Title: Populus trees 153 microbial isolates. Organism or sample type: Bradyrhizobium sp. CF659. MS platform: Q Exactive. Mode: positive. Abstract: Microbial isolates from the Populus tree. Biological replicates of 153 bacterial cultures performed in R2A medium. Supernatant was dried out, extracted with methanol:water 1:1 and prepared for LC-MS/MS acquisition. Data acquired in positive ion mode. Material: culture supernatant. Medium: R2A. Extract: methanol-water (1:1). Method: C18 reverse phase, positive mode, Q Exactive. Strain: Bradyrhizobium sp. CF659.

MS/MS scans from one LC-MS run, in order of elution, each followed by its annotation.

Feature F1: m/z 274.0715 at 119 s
182.0602=2 184.0760=4 [C12H10NO+] 198.0914=1 200.0708=3 [C12H10NO2+] 210.0552=1 216.1022=4 228.0658=55 [C13H10NO3+] 229.0694=4 246.0764=62 [C13H12NO4+] 247.0799=5 274.0713=100 [C14H12NO5+ precursor]
ID: C14H12NO5+; most likely C14H11NO5 as [M+H]+. No structure assigned.

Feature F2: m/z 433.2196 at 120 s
110.0714=2 112.0871=2 116.0707=2 120.0809=4 129.1024=3 166.0865=6 [C9H12NO2+] 209.0924=5 [C10H13N2O3+] 238.1077=2 240.1459=4 [C10H18N5O2+] 251.1143=6 [C11H15N4O3+] 256.1183=8 [C12H18NO5+] 263.1394=1 268.1409=13 [C11H18N5O3+] 270.1340=3 284.1134=4 [C14H14N5O2+] 286.1514=64 [C11H20N5O4+] 287.1551=4 302.1237=3 [C14H16N5O3+] 316.1396=3 [C15H18N5O3+] 387.2135=3 [C19H27N6O3+] 399.1667=2 433.2202=100 [C20H29N6O5+ precursor]
ID: C20H29N6O5+; most likely C20H28N6O5 as [M+H]+. No structure assigned. Likely class: Polypeptides.

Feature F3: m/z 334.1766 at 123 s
104.0530=5 110.0715=3 116.0708=3 120.0810=11 129.1024=4 141.1024=49 [C7H13N2O+] 142.0865=52 [C7H12NO2+] 150.0585=3 166.0866=7 [C9H12NO2+] 169.0974=38 [C8H13N2O2+] 188.0709=3 217.1340=18 [C13H17N2O+] 237.1238=7 [C12H17N2O3+] 244.0973=4 [C14H14NO3+] 245.1289=5 [C14H17N2O2+] 256.0972=3 263.1395=100 [C14H19N2O3+] 264.1430=9 274.1081=3 289.1551=7 [C16H21N2O3+] 316.1395=3 334.1770=11 [C17H24N3O4+ precursor]
ID: C17H24N3O4+; most likely C17H23N3O4 as [M+H]+. No structure assigned.

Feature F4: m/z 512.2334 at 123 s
110.0715=28 [C5H8N3+] 129.1024=3 206.0928=3 223.1557=3 224.1034=33 [C10H14N3O3+] 234.0878=22 [C11H12N3O3+] 251.1508=4 252.0983=100 [C11H14N3O4+] 253.1022=7 261.1451=4 [C11H21N2O5+] 319.1771=3 347.1719=7 365.1827=11 398.2040=3 494.2245=7 [C22H32N5O8+] 512.2302=6 [C22H34N5O9+ precursor]
ID: C22H34N5O9+; most likely C22H33N5O9 as [M+H]+. No structure assigned.

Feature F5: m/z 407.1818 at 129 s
116.0707=54 [C5H10NO2+] 120.0809=23 129.1024=11 210.1127=15 [C11H16NO3+] 228.1023=9 [C14H14NO2+] 230.1390=7 [C11H20NO4+] 245.1863=12 246.1129=13 [C14H16NO3+] 247.1204=13 [C14H17NO3+•] 263.1394=39 [C14H19N2O3+] 264.1234=44 [C14H18NO4+] 323.1970=100 [C17H27N2O4+] 334.1290=7 [C17H20NO6+] 341.1501=62 [C19H21N2O4+] 342.1535=7 353.1502=9 [C20H21N2O4+] 353.2076=21 371.1610=9 [C20H23N2O5+] 371.2181=22 389.1712=96 [C20H25N2O6+] 390.1747=12 407.1809=13 [C20H27N2O7+ precursor]
ID: Best ion formula, uncertain: C20H27N2O7+.

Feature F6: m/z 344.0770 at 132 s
110.0714=4 121.0286=5 [C7H5O2+] 129.1024=4 132.1021=20 140.0707=6 185.0923=6 185.1286=5 210.0916=16 [C14H12NO+] 224.0133=3 226.0866=6 [C14H12NO2+] 236.0711=4 252.0659=9 [C15H10NO3+] 254.0816=4 [C15H12NO3+] 270.0764=27 [C15H12NO4+] 280.0608=7 [C16H10NO4+] 298.0714=64 [C16H12NO5+] 299.0748=5 316.0820=46 [C16H14NO6+] 317.0852=5 326.0663=100 [C17H12NO6+] 327.0696=9 344.0771=25 [C17H14NO7+ precursor]
ID: C17H14NO7+; most likely C17H13NO7 as [M+H]+. No structure assigned.

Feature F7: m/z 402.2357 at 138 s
103.0391=35 [C4H7O3+] 110.0714=10 [C5H8N3+] 120.0809=3 129.1024=6 131.0704=6 [C6H11O3+] 133.0861=24 [C6H13O3+] 147.0654=6 [C6H11O4+] 175.0970=4 [C8H15O4+] 175.1192=43 [C6H15N4O2+] 177.1123=9 [C8H17O4+] 182.1178=7 [C10H16NO2+] 211.1079=5 [C10H15N2O3+] 228.1234=13 [C11H18NO4+] 235.1181=4 [C10H19O6+] 236.1033=3 254.1140=7 [C11H16N3O4+] 263.1393=10 [C14H19N2O3+] 271.1404=11 [C11H19N4O4+] 288.2031=4 [C12H26N5O3+] 289.1510=11 [C11H21N4O5+] 385.2072=4 [C17H29N4O6+] 402.2353=100 [C17H32N5O6+ precursor]
ID: C17H32N5O6+; most likely C17H31N5O6 as [M+H]+. No structure assigned.

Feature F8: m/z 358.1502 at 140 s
103.0391=10 [C4H7O3+] 110.0714=9 116.0708=14 [C5H10NO2+] 129.1024=15 139.0392=11 [C7H7O3+] 169.0862=17 [C9H13O3+] 175.1192=10 183.1494=18 192.1021=18 [C11H14NO2+] 194.1178=100 [C11H16NO2+] 197.0810=11 [C10H13O4+] 213.0763=9 [C10H13O5+] 213.1237=11 220.0972=23 [C12H14NO3+] 238.1078=43 [C12H16NO4+] 240.1235=12 [C12H18NO4+] 249.0762=13 [C13H13O5+] 266.1391=20 [C14H20NO4+] 294.1336=14 [C15H20NO5+] 312.1446=30 [C15H22NO6+] 314.1604=25 [C15H24NO6+] 358.1501=27 [C16H24NO8+ precursor]
ID: The ion is C16H24NO8+.

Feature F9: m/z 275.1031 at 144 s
118.0652=3 130.0653=9 [C9H8N+] 156.0811=3 159.0919=81 [C10H11N2+] 160.0951=4 168.0810=4 184.0759=14 [C12H10NO+] 185.1075=3 188.0708=7 [C11H10NO2+] 202.0864=100 [C12H12NO2+] 203.0898=6 212.0708=3 229.0974=4 230.0819=4 231.1125=2 234.0876=4 240.0658=7 [C14H10NO3+] 258.0764=12 [C14H12NO4+] 275.1029=5 [C14H15N2O4+ precursor]
ID: C14H15N2O4+; most likely C14H14N2O4 as [M+H]+. No structure assigned.
Ranked candidates for C14H14N2O4 [M+H]+: CC1(C(=O)O)NC(C(=O)O)Cc2c1[nH]c1ccccc21: 0.31 | O=C(O)CC1NC(C(=O)O)Cc2c1[nH]c1ccccc21 (in silico): 0.09 | 3-(1H-indol-3-yl)-2-(2-oxopropanoylamino)propanoic acid, CC(=O)C(=O)NC(Cc1c[nH]c2ccccc12)C(=O)O (in silico): 0.03 | none of these: 0.57

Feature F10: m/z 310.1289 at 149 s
136.0759=3 162.0552=8 [C9H8NO2+] 176.0708=35 [C10H10NO2+] 177.0742=2 180.0657=7 [C9H10NO3+] 190.0864=9 [C11H12NO2+] 192.1021=2 218.0815=100 [C12H12NO3+] 219.0849=7 236.0921=5 [C12H14NO4+] 292.1183=11 [C15H18NO5+]
ID: The ion is C15H20NO6+.

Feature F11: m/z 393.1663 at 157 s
115.0391=5 [C5H7O3+] 116.0708=100 [C5H10NO2+] 120.0810=9 128.1072=6 [C7H14NO+] 129.1024=4 136.0759=52 [C8H10NO+] 138.0915=5 [C8H12NO+] 166.0864=6 [C9H12NO2+] 184.0971=64 [C9H14NO3+] 185.1005=5 212.0920=92 [C10H14NO4+] 213.0954=7 231.1708=4 232.0972=14 [C13H14NO3+] 250.1078=30 [C13H16NO4+] 273.1813=6 278.1028=6 [C14H16NO5+] 309.1813=22 [C16H25N2O4+] 339.1921=5 357.2024=5 375.1556=42 [C19H23N2O6+] 376.1592=6
ID: C19H25N2O7+; most likely C19H24N2O7 as [M+H]+. No structure assigned. Likely class: Carboxylic acids and derivatives.

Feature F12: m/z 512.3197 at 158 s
110.0714=2 [C5H8N3+] 112.0870=1 [C5H10N3+] 115.0868=2 [C5H11N2O+] 116.0708=3 [C5H10NO2+] 120.0809=1 129.1024=2 136.0759=1 [C8H10NO+] 156.0771=1 [C6H10N3O2+] 156.1134=2 [C7H14N3O+] 158.0927=5 [C6H12N3O2+] 175.1192=16 [C6H15N4O2+] 197.1290=1 [C10H17N2O2+] 228.1705=1 [C11H22N3O2+] 229.1551=1 [C11H21N2O3+] 249.1242=1 [C13H17N2O3+] 268.1161=7 [C9H14N7O3+] 268.1402=4 [C11H18N5O3+] 271.1769=7 [C12H23N4O3+] 313.1221=1 338.2080=1 [C17H28N3O4+] 399.2357=2 [C17H31N6O5+] 512.3198=100 [C23H42N7O6+ precursor]
ID: C23H42N7O6+; most likely C23H41N7O6 as [M+H]+. No structure assigned.
